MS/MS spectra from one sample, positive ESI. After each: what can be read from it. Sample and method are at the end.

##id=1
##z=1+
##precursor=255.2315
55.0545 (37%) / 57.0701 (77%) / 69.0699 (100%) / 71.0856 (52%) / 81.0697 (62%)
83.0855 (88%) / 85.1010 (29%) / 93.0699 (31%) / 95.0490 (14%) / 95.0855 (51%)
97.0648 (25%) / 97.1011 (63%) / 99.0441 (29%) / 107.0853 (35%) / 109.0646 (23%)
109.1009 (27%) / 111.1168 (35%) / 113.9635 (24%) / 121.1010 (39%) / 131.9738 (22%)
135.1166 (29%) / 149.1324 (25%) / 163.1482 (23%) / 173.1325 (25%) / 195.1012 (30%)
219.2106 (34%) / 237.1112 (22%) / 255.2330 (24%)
Composition C16H31O2+; not identified further. Likely class: Fatty Acyls. Confidence 1.00. tR 7 s.
Peak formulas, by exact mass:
  m/z 255.2330 C16H31O2+ precursor
  m/z 219.2106 C16H27+ loss of 2 H2O
  m/z 135.1166 C10H15+
  m/z 121.1010 C9H13+
  m/z 111.1168 C8H15+
  m/z 109.1009 C8H13+
  m/z 109.0646 C7H9O+
  m/z 107.0853 C8H11+
  m/z 99.0441 C5H7O2+
  m/z 97.1011 C7H13+
  m/z 97.0648 C6H9O+
  m/z 95.0855 C7H11+
  m/z 95.0490 C6H7O+
  m/z 93.0699 C7H9+
  m/z 85.1010 C6H13+
  m/z 83.0855 C6H11+
  m/z 81.0697 C6H9+
  m/z 71.0856 C5H11+
  m/z 69.0699 C5H9+
  m/z 57.0701 C4H9+
  m/z 55.0545 C4H7+

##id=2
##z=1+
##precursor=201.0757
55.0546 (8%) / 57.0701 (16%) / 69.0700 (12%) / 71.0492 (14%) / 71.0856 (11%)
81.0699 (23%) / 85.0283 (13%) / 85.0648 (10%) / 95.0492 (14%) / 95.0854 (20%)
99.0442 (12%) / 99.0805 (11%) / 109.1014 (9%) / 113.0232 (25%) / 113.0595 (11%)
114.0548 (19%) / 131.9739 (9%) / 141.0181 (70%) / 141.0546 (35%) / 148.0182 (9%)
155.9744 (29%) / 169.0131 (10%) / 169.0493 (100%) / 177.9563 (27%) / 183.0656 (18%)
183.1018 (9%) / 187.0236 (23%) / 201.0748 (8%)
Composition C9H13O5+; not identified further. Confidence 0.96. tR 9 s.
Peak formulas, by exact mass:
  m/z 201.0748 C9H13O5+ precursor
  m/z 183.0656 C9H11O4+ loss of H2O
  m/z 169.0493 C8H9O4+ loss of CH4O
  m/z 141.0546 C7H9O3+ loss of C2H4O2
  m/z 141.0181 C6H5O4+ loss of C3H8O
  m/z 113.0595 C6H9O2+ loss of C3H4O3
  m/z 113.0232 C5H5O3+ loss of C4H8O2
  m/z 99.0805 C6H11O+
  m/z 99.0442 C5H7O2+
  m/z 95.0854 C7H11+
  m/z 95.0492 C6H7O+
  m/z 85.0648 C5H9O+
  m/z 85.0283 C4H5O2+
  m/z 81.0699 C6H9+
  m/z 71.0856 C5H11+
  m/z 71.0492 C4H7O+
  m/z 69.0700 C5H9+
  m/z 57.0701 C4H9+
  m/z 55.0546 C4H7+

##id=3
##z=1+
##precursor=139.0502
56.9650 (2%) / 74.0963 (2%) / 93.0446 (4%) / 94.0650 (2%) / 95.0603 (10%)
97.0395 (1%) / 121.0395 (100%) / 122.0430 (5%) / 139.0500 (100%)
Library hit: Urocanic acid; C6H6N2O2; [M+H]+; O=C(O)C=Cc1c[nH]cn1. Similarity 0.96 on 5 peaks. tR 16 s.
Peak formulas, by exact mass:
  m/z 139.0500 C6H7N2O2+ precursor
  m/z 121.0395 C6H5N2O+ loss of H2O
  m/z 97.0395 C4H5N2O+ loss of C2H2O
  m/z 95.0603 C5H7N2+ loss of CO2
  m/z 93.0446 C5H5N2+ loss of CH2O2

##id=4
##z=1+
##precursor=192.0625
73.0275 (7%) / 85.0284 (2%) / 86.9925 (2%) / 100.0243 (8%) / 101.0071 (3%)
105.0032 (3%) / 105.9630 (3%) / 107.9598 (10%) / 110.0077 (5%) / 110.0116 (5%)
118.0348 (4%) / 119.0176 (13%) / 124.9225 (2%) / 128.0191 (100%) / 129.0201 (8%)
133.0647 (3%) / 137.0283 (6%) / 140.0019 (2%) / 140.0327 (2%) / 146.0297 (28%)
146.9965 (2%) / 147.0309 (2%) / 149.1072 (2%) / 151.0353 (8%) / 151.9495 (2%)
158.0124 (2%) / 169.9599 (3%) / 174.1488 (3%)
No confident match or formula. tR 16 s.

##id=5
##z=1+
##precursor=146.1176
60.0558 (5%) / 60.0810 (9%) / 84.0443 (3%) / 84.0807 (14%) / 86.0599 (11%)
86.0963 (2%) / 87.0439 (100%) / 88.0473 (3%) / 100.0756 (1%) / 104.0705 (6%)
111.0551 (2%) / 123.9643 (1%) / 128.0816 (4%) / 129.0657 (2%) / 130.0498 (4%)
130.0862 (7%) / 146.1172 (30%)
Composition C7H16NO2+; not identified further. Confidence 1.00. tR 17 s.
Peak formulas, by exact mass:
  m/z 146.1172 C7H16NO2+ precursor
  m/z 130.0862 C6H12NO2+ loss of CH4
  m/z 104.0705 C4H10NO2+ loss of C3H6
  m/z 87.0439 C4H7O2+ loss of C3H9N
  m/z 86.0599 C4H8NO+ loss of C3H8O
  m/z 84.0807 C5H10N+ loss of C2H6O2
  m/z 60.0810 C3H10N+ loss of C4H6O2

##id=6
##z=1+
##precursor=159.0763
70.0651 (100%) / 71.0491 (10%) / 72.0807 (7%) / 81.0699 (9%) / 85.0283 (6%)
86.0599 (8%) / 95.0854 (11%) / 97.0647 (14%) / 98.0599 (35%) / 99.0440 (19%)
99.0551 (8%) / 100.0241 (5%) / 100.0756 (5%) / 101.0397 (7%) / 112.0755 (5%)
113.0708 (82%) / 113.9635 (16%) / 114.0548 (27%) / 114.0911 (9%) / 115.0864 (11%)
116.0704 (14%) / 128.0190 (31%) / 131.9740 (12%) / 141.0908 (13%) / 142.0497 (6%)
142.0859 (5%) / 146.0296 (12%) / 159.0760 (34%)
Composition C6H11N2O3+; not identified further. Confidence 1.00. tR 20 s.
Peak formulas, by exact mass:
  m/z 159.0760 C6H11N2O3+ precursor
  m/z 142.0497 C6H8NO3+ loss of NH3
  m/z 116.0704 C5H10NO2+ loss of HNCO
  m/z 115.0864 C5H11N2O+ loss of CO2
  m/z 114.0548 C5H8NO2+ loss of CH3NO
  m/z 113.0708 C5H9N2O+ loss of CH2O2
  m/z 100.0756 C5H10NO+ loss of CHNO2
  m/z 99.0551 C4H7N2O+ loss of C2H4O2
  m/z 99.0440 C5H7O2+ loss of CH4N2O
  m/z 98.0599 C5H8NO+ loss of CH3NO2
  m/z 86.0599 C4H8NO+ loss of C2H3NO2
  m/z 85.0283 C4H5O2+ loss of C2H6N2O
  m/z 72.0807 C4H10N+ loss of C2HNO3
  m/z 71.0491 C4H7O+ loss of C2H4N2O2
  m/z 70.0651 C4H8N+ loss of C2H3NO3

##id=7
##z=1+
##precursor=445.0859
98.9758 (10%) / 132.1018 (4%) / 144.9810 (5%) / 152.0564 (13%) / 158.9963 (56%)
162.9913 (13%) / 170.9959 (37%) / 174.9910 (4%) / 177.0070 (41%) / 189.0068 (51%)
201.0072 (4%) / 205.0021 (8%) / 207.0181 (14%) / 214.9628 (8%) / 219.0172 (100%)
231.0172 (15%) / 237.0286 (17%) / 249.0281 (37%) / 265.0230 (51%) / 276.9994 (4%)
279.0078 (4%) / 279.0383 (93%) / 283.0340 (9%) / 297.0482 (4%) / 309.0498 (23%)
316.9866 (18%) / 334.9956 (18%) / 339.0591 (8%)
No annotation. tR 21 s.

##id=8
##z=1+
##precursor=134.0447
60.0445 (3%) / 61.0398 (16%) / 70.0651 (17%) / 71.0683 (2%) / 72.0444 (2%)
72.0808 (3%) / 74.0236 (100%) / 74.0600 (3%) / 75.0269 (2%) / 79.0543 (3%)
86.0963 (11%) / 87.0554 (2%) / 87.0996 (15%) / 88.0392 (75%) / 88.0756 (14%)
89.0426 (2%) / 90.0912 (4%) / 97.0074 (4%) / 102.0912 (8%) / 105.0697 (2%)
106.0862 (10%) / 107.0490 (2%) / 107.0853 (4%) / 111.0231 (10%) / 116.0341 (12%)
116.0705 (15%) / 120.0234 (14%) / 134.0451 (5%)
Best structure, with high confidence: Aspartic acid, NC(CC(=O)O)C(=O)O (C4H7NO4, [M+H]+). Likely class: Carboxylic acids and derivatives. Confidence 0.93. tR 21 s.
Structure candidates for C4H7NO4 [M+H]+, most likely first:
  Aspartic acid, NC(CC(=O)O)C(=O)O: 0.93
  something else: 0.07
Peak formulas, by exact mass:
  m/z 134.0451 C4H8NO4+ precursor
  m/z 116.0341 C4H6NO3+ loss of H2O
  m/z 88.0392 C3H6NO2+ loss of CH2O2
  m/z 74.0236 C2H4NO2+ loss of C2H4O2

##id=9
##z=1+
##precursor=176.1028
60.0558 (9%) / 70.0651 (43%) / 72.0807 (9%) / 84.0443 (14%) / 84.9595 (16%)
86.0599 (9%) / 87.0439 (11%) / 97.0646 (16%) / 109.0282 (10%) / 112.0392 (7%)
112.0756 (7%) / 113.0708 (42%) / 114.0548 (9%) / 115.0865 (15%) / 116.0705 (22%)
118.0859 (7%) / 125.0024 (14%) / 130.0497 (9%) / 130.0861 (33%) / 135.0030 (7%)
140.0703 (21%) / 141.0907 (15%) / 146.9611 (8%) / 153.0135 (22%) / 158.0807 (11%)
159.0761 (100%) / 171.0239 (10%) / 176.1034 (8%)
C6H14N3O3+; most likely C6H13N3O3 as [M+H]+. No structure assigned. Likely class: Carboxylic acids and derivatives. Confidence 0.76. tR 22 s.
Structure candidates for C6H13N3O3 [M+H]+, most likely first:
  Citrulline, NC(=O)NCCCC(N)C(=O)O: 0.35
  2-amino-3-(carbamoylamino)pentanoic acid, CCC(NC(N)=O)C(N)C(=O)O: 0.07
  something else: 0.58
Peak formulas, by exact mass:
  m/z 176.1034 C6H14N3O3+ precursor
  m/z 159.0761 C6H11N2O3+ loss of NH3
  m/z 130.0497 C5H8NO3+ loss of CH6N2
  m/z 118.0859 C5H12NO2+ loss of CH2N2O
  m/z 116.0705 C5H10NO2+ loss of CH4N2O
  m/z 115.0865 C5H11N2O+ loss of CH3NO2
  m/z 114.0548 C5H8NO2+ loss of CH6N2O
  m/z 113.0708 C5H9N2O+ loss of CH5NO2
  m/z 112.0392 C5H6NO2+ loss of CH8N2O
  m/z 87.0439 C4H7O2+ loss of C2H7N3O
  m/z 86.0599 C4H8NO+ loss of C2H6N2O2
  m/z 84.0443 C4H6NO+ loss of C2H8N2O2
  m/z 72.0807 C4H10N+
  m/z 70.0651 C4H8N+

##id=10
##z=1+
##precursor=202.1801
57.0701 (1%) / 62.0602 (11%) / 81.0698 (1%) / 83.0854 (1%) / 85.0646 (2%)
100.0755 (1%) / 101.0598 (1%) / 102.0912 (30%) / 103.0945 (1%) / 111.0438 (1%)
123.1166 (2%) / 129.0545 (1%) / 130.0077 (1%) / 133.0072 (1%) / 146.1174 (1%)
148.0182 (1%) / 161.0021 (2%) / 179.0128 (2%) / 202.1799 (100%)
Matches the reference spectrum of 4-Hydroxy-1-(2-hydroxyethyl)-2,2,6,6-tetramethylpiperidine. Formula C11H23NO2, ion [M+H]+, structure CC1(C)CC(O)CC(C)(C)N1CCO. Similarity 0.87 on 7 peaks. tR 23 s.
Peak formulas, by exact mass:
  m/z 202.1799 C11H24NO2+ precursor
  m/z 146.1174 C7H16NO2+ loss of C4H8
  m/z 123.1166 C9H15+ loss of C2H9NO2
  m/z 102.0912 C5H12NO+
  m/z 85.0646 C5H9O+
  m/z 83.0854 C6H11+
  m/z 81.0698 C6H9+
  m/z 62.0602 C2H8NO+

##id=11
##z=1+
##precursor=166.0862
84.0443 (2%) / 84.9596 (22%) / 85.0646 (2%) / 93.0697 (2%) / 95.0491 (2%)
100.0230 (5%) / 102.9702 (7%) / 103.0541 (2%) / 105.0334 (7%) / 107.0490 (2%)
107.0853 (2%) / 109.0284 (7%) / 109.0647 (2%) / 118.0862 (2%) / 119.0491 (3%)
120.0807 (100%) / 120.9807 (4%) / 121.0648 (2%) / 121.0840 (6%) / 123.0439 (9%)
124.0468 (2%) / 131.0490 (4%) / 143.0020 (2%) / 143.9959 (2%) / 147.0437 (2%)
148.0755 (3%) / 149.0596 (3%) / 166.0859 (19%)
Composition C9H12NO2+; not identified further. Likely class: Carboxylic acids and derivatives. Confidence 1.00. tR 23 s.
Peak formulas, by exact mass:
  m/z 166.0859 C9H12NO2+ precursor
  m/z 123.0439 C7H7O2+ loss of C2H5N
  m/z 120.0807 C8H10N+ loss of CH2O2
  m/z 109.0284 C6H5O2+ loss of C3H7N
  m/z 105.0334 C7H5O+ loss of C2H7NO

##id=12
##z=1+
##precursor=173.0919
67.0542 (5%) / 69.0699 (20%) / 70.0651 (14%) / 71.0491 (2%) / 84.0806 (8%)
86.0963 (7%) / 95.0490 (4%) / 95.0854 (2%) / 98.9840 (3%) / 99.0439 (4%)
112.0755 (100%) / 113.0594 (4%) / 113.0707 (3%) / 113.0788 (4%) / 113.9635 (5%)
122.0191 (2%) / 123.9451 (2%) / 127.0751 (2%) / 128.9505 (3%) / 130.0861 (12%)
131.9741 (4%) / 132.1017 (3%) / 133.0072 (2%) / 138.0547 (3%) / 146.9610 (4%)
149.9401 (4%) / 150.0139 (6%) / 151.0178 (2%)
Composition C7H13N2O3+; not identified further. Confidence 0.99. tR 24 s.
Peak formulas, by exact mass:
  m/z 130.0861 C6H12NO2+ loss of HNCO
  m/z 113.0594 C6H9O2+ loss of CH4N2O
  m/z 112.0755 C6H10NO+ loss of CH3NO2
  m/z 86.0963 C5H12N+ loss of C2HNO3
  m/z 84.0806 C5H10N+ loss of C2H3NO3
  m/z 70.0651 C4H8N+
  m/z 69.0699 C5H9+
  m/z 67.0542 C5H7+

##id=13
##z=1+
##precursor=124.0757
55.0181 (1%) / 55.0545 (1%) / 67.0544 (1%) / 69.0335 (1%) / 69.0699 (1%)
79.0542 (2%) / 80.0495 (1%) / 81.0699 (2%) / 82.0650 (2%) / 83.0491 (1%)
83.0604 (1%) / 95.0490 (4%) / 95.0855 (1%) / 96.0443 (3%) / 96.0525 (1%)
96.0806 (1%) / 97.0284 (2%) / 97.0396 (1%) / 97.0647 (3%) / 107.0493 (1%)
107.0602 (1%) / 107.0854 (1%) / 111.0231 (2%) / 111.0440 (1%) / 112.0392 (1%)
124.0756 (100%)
Composition C7H10NO+; not identified further. Confidence 0.97. tR 24 s.
Peak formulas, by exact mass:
  m/z 124.0756 C7H10NO+ precursor
  m/z 107.0493 C7H7O+ loss of NH3
  m/z 97.0647 C6H9O+ loss of HCN
  m/z 96.0806 C6H10N+ loss of CO
  m/z 96.0443 C5H6NO+ loss of C2H4
  m/z 95.0490 C6H7O+ loss of CH3N
  m/z 83.0491 C5H7O+ loss of C2H3N
  m/z 82.0650 C5H8N+ loss of C2H2O
  m/z 81.0699 C6H9+ loss of HNCO
  m/z 80.0495 C5H6N+ loss of C2H4O
  m/z 79.0542 C6H7+ loss of CH3NO
  m/z 69.0699 C5H9+ loss of C2HNO
  m/z 69.0335 C4H5O+ loss of C3H5N
  m/z 67.0544 C5H7+ loss of C2H3NO
  m/z 55.0545 C4H7+ loss of C3H3NO
  m/z 55.0181 C3H3O+ loss of C4H7N

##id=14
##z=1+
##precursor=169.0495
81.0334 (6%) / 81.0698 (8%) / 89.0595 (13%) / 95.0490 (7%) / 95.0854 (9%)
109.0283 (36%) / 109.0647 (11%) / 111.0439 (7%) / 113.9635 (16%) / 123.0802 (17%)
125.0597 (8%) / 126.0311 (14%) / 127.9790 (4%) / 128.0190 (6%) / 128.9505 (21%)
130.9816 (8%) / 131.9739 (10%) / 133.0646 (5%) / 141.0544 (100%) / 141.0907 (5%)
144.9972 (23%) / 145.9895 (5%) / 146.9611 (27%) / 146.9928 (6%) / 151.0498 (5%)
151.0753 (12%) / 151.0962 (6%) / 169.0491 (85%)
C8H9O4+; most likely C8H8O4 as [M+H]+. No structure assigned. Confidence 0.94. tR 25 s.
Structure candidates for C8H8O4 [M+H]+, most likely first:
  2,6-Dimethoxyquinone, COC1=CC(=O)C=C(OC)C1=O: 0.09
  2,5-dihydroxy-4-methoxybenzaldehyde, COc1cc(O)c(C=O)cc1O: 0.05
  something else: 0.86
Peak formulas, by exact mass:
  m/z 169.0491 C8H9O4+ precursor
  m/z 141.0544 C7H9O3+ loss of CO
  m/z 126.0311 C6H6O3+•
  m/z 125.0597 C7H9O2+ loss of CO2
  m/z 111.0439 C6H7O2+ loss of C2H2O2
  m/z 109.0283 C6H5O2+ loss of C2H4O2
  m/z 95.0490 C6H7O+ loss of C2H2O3
  m/z 81.0698 C6H9+ loss of C2O4
  m/z 81.0334 C5H5O+ loss of C3H4O3

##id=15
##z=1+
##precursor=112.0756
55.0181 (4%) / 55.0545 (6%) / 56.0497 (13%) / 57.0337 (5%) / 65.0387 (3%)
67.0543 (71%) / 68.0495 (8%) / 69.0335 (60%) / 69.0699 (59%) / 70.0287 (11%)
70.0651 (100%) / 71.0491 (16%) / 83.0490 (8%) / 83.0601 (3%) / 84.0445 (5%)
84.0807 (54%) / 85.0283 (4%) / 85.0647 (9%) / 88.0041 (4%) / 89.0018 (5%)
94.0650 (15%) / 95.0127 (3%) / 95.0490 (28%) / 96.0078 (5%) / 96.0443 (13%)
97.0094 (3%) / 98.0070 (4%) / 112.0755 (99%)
Composition C6H10NO+; not identified further. Confidence 0.99. tR 26 s.
Peak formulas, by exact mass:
  m/z 112.0755 C6H10NO+ precursor
  m/z 96.0443 C5H6NO+ loss of CH4
  m/z 95.0490 C6H7O+ loss of NH3
  m/z 94.0650 C6H8N+ loss of H2O
  m/z 85.0647 C5H9O+ loss of HCN
  m/z 84.0807 C5H10N+ loss of CO
  m/z 84.0445 C4H6NO+ loss of C2H4
  m/z 83.0490 C5H7O+ loss of CH3N
  m/z 71.0491 C4H7O+ loss of C2H3N
  m/z 70.0651 C4H8N+ loss of C2H2O
  m/z 70.0287 C3H4NO+ loss of C3H6
  m/z 69.0699 C5H9+ loss of HNCO
  m/z 69.0335 C4H5O+ loss of C2H5N
  m/z 68.0495 C4H6N+ loss of C2H4O
  m/z 67.0543 C5H7+ loss of CH3NO
  m/z 57.0337 C3H5O+ loss of C3H5N
  m/z 56.0497 C3H6N+ loss of C3H4O
  m/z 55.0545 C4H7+ loss of C2H3NO

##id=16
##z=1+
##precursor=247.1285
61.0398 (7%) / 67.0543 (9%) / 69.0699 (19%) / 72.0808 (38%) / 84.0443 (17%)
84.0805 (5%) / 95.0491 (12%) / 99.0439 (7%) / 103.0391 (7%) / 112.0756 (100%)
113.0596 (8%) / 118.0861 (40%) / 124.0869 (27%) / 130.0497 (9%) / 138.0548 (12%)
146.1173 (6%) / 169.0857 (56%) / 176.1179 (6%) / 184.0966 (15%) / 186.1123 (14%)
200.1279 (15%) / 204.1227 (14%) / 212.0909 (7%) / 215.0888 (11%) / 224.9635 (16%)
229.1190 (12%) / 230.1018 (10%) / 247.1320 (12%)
C10H19N2O5+; most likely C10H18N2O5 as [M+H]+. No structure assigned. Likely class: Carboxylic acids and derivatives. Confidence 0.97. tR 29 s.
Structure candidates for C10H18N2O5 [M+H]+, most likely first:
  gamma-glutamylvaline, CC(C)C(NC(=O)CCC(N)C(=O)O)C(=O)O: 0.10
  something else: 0.90
Peak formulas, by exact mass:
  m/z 230.1018 C10H16NO5+ loss of NH3
  m/z 229.1190 C10H17N2O4+ loss of H2O
  m/z 212.0909 C10H14NO4+ loss of H2O + NH3
  m/z 204.1227 C9H18NO4+ loss of HNCO
  m/z 186.1123 C9H16NO3+ loss of CH3NO2
  m/z 184.0966 C9H14NO3+ loss of CH5NO2
  m/z 169.0857 C9H13O3+ loss of CH6N2O2
  m/z 146.1173 C7H16NO2+
  m/z 138.0548 C7H8NO2+
  m/z 130.0497 C5H8NO3+
  m/z 118.0861 C5H12NO2+
  m/z 113.0596 C6H9O2+
  m/z 112.0756 C6H10NO+
  m/z 103.0391 C4H7O3+
  m/z 99.0439 C5H7O2+
  m/z 95.0491 C6H7O+
  m/z 84.0805 C5H10N+
  m/z 84.0443 C4H6NO+
  m/z 72.0808 C4H10N+
  m/z 69.0699 C5H9+
  m/z 67.0543 C5H7+

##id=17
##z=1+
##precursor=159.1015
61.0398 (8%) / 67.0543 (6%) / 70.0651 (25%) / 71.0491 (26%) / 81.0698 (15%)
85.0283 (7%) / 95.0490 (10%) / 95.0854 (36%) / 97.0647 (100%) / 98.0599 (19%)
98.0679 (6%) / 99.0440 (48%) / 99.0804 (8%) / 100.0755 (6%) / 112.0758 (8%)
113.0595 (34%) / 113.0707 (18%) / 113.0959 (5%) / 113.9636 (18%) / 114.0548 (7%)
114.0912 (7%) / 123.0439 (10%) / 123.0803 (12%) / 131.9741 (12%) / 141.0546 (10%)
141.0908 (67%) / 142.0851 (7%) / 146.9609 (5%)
C8H15O3+ fits the precursor and fragments; [M+H]+ of C8H14O3. Structure not assigned. tR 30 s.
Peak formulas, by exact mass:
  m/z 141.0908 C8H13O2+ loss of H2O
  m/z 123.0803 C8H11O+ loss of 2 H2O
  m/z 113.0959 C7H13O+ loss of CH2O2
  m/z 113.0595 C6H9O2+ loss of C2H6O
  m/z 99.0804 C6H11O+ loss of C2H4O2
  m/z 99.0440 C5H7O2+ loss of C3H8O
  m/z 97.0647 C6H9O+ loss of C2H6O2
  m/z 95.0854 C7H11+ loss of CH2O2 + H2O
  m/z 95.0490 C6H7O+ loss of C2H8O2
  m/z 85.0283 C4H5O2+ loss of C4H10O
  m/z 81.0698 C6H9+ loss of C2H6O3
  m/z 71.0491 C4H7O+ loss of C4H8O2
  m/z 67.0543 C5H7+ loss of C3H8O3

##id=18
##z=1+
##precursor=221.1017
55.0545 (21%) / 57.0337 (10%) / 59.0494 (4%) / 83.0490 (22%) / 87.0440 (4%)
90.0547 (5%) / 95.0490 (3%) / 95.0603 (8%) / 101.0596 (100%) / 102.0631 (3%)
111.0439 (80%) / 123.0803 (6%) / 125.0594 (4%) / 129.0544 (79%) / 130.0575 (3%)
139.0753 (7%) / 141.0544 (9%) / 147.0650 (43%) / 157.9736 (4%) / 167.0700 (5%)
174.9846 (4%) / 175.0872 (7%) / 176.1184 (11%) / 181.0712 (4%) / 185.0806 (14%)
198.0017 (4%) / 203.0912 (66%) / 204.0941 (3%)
Composition C9H17O6+; not identified further. Confidence 1.00. tR 31 s.
Peak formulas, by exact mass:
  m/z 203.0912 C9H15O5+ loss of H2O
  m/z 185.0806 C9H13O4+ loss of 2 H2O
  m/z 167.0700 C9H11O3+ loss of 3 H2O
  m/z 147.0650 C6H11O4+ loss of C3H6O2
  m/z 141.0544 C7H9O3+ loss of C2H8O3
  m/z 139.0753 C8H11O2+ loss of CH6O4
  m/z 129.0544 C6H9O3+ loss of C3H8O3
  m/z 123.0803 C8H11O+ loss of CH6O5
  m/z 111.0439 C6H7O2+
  m/z 101.0596 C5H9O2+
  m/z 83.0490 C5H7O+
  m/z 57.0337 C3H5O+
  m/z 55.0545 C4H7+

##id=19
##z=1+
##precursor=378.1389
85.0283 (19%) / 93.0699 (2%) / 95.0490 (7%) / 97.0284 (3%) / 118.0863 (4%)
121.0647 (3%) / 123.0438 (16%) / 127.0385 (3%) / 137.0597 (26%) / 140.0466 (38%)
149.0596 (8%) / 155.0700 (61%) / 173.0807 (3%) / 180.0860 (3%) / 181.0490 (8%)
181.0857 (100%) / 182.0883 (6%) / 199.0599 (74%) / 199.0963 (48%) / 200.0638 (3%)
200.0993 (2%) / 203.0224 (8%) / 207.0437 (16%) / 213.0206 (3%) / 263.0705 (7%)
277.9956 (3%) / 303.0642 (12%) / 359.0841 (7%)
Glucosyringic acid, COc1cc(C(=O)O)cc(OC)c1OC1OC(CO)C(O)C(O)C1O or a close isomer (C15H20O10, [M+NH4]+). Likely class: Tannins. Confidence 0.92. tR 32 s.
Structure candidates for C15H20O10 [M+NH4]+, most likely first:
  Glucosyringic acid, COc1cc(C(=O)O)cc(OC)c1OC1OC(CO)C(O)C(O)C1O: 0.34
  Benzoic acid + 1O, 2MeO, O-Hex, COc1cc(C(=O)OC2OC(CO)C(O)C(O)C2O)cc(OC)c1O: 0.18
  something else: 0.48
Peak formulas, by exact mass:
  m/z 199.0963 C10H15O4+
  m/z 199.0599 C9H11O5+
  m/z 181.0857 C10H13O3+
  m/z 181.0490 C9H9O4+
  m/z 155.0700 C8H11O3+
  m/z 149.0596 C9H9O2+
  m/z 140.0466 C7H8O3+•
  m/z 137.0597 C8H9O2+
  m/z 123.0438 C7H7O2+
  m/z 95.0490 C6H7O+
  m/z 85.0283 C4H5O2+

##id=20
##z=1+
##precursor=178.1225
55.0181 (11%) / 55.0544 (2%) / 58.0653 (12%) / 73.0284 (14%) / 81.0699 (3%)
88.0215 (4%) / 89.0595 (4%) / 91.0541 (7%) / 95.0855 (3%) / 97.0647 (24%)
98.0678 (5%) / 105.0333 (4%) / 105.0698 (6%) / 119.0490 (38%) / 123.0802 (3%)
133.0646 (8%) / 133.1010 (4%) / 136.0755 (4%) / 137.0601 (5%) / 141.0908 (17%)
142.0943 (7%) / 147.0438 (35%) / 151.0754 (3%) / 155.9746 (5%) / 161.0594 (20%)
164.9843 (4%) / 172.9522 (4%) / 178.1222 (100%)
Composition C11H16NO+; not identified further. Confidence 0.94. tR 32 s.
Structure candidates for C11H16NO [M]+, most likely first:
  trimethyl(phenacyl)azanium, C[N+](C)(C)CC(=O)c1ccccc1: 0.33
  something else: 0.67
Peak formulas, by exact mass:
  m/z 178.1222 C11H16NO+ precursor
  m/z 136.0755 C8H10NO+ loss of C3H6
  m/z 133.1010 C10H13+ loss of CH3NO
  m/z 133.0646 C9H9O+ loss of C2H7N
  m/z 123.0802 C8H11O+ loss of C3H5N
  m/z 119.0490 C8H7O+ loss of C3H9N
  m/z 105.0698 C8H9+ loss of C3H7NO
  m/z 105.0333 C7H5O+ loss of C4H11N
  m/z 97.0647 C6H9O+ loss of C5H7N
  m/z 95.0855 C7H11+ loss of C4H5NO
  m/z 91.0541 C7H7+ loss of C4H9NO
  m/z 81.0699 C6H9+ loss of C5H7NO
  m/z 58.0653 C3H8N+
  m/z 55.0544 C4H7+
  m/z 55.0181 C3H3O+

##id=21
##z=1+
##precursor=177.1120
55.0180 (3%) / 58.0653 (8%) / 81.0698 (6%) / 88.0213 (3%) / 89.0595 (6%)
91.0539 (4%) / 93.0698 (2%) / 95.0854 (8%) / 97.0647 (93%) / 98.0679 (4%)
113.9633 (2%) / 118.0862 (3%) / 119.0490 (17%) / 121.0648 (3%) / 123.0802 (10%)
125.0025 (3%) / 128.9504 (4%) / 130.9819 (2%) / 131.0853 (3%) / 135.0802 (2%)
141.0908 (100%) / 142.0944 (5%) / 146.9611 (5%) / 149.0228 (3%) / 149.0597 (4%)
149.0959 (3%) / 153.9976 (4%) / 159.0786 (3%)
C8H17O4+; most likely C8H16O4 as [M+H]+. No structure assigned. Confidence 0.95. tR 33 s.
Structure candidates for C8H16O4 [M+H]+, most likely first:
  CC(O)C1(O)CCC(O)OC1C (in silico): 0.18
  2,3-Dihydropyrenophorolic acid, CC(O)CCC(O)CCC(=O)O: 0.04
  something else: 0.78
Peak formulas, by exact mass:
  m/z 141.0908 C8H13O2+ loss of 2 H2O
  m/z 123.0802 C8H11O+ loss of 3 H2O
  m/z 97.0647 C6H9O+ loss of C2H8O3
  m/z 95.0854 C7H11+ loss of CH6O4
  m/z 89.0595 C4H9O2+ loss of C4H8O2
  m/z 81.0698 C6H9+ loss of C2H8O4

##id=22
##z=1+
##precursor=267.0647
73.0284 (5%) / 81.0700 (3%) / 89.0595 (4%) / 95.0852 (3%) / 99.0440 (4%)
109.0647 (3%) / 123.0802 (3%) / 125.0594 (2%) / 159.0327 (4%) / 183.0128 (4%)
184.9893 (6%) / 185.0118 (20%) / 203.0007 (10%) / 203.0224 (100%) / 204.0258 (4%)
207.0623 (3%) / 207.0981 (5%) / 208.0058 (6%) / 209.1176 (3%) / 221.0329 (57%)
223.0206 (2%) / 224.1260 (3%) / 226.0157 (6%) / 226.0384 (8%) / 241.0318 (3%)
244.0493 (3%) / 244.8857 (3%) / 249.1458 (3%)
No confident match or formula. tR 36 s.

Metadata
Source given for the study: built environment
MS platform: Q Exactive
This injection: extract: 50% ethanol; surface location: MensRestroom_DoorHandle; method: C18 positive ESI Q Exactive Plus; setting: research building; material: both metal part and wood surrounding (darkish area) surface swab
Project: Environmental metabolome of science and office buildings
Keywords: built environment
Repository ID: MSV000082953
